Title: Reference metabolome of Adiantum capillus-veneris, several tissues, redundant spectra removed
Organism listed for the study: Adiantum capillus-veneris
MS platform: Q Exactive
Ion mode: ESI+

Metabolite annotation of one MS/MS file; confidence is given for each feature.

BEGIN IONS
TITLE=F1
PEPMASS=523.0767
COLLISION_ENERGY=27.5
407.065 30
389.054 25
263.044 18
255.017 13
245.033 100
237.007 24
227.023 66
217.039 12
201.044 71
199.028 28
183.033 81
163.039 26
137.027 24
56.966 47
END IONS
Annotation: Unknown.

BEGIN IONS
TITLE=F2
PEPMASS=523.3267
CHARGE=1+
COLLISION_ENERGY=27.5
505.316 2
177.055 100 C10H9O3+
149.060 8 C9H9O2+
145.028 55 C9H5O2+
134.036 1
121.101 2
117.034 25 C8H5O+
109.102 1
95.086 3
93.070 2
89.039 8 C7H5+
81.071 4
79.055 2
67.055 3
END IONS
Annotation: Composition C29H47O8+; not identified further. Estimated probability 0.99.

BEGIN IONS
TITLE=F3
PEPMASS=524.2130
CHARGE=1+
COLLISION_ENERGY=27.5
524.213 100 precursor
506.203 65 C25H32NO10+ (loss of H2O)
480.223 99 C24H34NO9+ (loss of CO2)
462.213 78 C24H32NO8+ (loss of CH2O3)
444.203 17 C24H30NO7+ (loss of CH4O4)
426.190 8
394.164 9
284.093 9 C16H14NO4+
193.050 16 C10H9O4+
190.087 8 C11H12NO2+
146.096 11 C10H12N+
120.045 11 C7H6NO+
80.050 9 C5H6N+
71.050 8 C4H7O+
END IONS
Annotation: Composition C25H34NO11+; not identified further. Estimated probability 0.96.

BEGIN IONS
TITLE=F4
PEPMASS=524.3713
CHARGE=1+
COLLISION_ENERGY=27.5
524.371 30 precursor
506.361 9 C26H53NO6P+ (loss of H2O)
341.305 1
184.073 94 C5H15NO4P+
125.000 27 C2H6O4P+
104.107 100 C5H14NO+
98.985 3
95.086 1
86.097 48 C5H12N+
71.086 1
71.074 6
69.922 2
60.082 17 C3H10N+
57.071 2
END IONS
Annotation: Level 3: LPC 18:0 | C26H54NO7P | [M+H]+. The spectrum gives chain length, not branching or attachment site.

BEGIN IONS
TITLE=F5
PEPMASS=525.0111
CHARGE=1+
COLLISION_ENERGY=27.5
525.013 63 precursor
419.024 9
401.011 100
383.000 37 C14H6ClF2N4O5+ (loss of C3H2N4O3)
359.001 11
316.990 8
301.011 20
283.000 27
277.009 77
258.998 97
240.988 12
134.997 10
116.986 38 C3FNO3+•
98.976 94
END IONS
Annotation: Best formula C17H7ClF2N8O8 as [M+H]+; not identified further.

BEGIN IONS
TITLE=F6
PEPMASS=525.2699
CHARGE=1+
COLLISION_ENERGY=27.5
525.270 32 precursor
259.206 100 C18H27O+
147.117 28 C11H15+
127.039 32 C6H7O3+
121.102 35 C9H13+
119.086 29 C9H11+
105.070 25 C8H9+
99.081 73 C6H11O+
95.086 27 C7H11+
85.066 55 C5H9O+
85.029 31 C4H5O2+
81.071 27 C6H9+
81.034 28 C5H5O+
69.034 38 C4H5O+
END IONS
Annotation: Composition C27H41O10+; not identified further. Estimated probability 0.96.

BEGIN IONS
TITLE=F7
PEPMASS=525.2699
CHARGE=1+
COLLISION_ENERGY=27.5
525.270 32 precursor
259.206 100 C18H27O+
147.117 28 C11H15+
127.039 32 C6H7O3+
121.102 35 C9H13+
119.086 29 C9H11+
105.070 25 C8H9+
99.081 73 C6H11O+
95.086 27 C7H11+
85.066 55 C5H9O+
85.029 31 C4H5O2+
81.071 27 C6H9+
81.034 28 C5H5O+
69.034 38 C4H5O+
END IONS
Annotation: Composition C27H41O10+; not identified further. Estimated probability 0.96.

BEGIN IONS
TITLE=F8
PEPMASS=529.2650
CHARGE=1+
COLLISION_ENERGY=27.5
263.201 43 C17H27O2+
245.190 100 C17H25O+
227.180 52 C17H23+
187.148 31 C14H19+
185.133 27 C14H17+
159.117 25 C12H15+
147.117 76 C11H15+
145.101 41 C11H13+
119.086 36 C9H11+
105.070 36 C8H9+
95.086 26 C7H11+
93.071 26 C7H9+
85.029 25 C4H5O2+
81.071 26 C6H9+
END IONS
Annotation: Tentative composition C26H41O11+. Estimated probability 0.83.
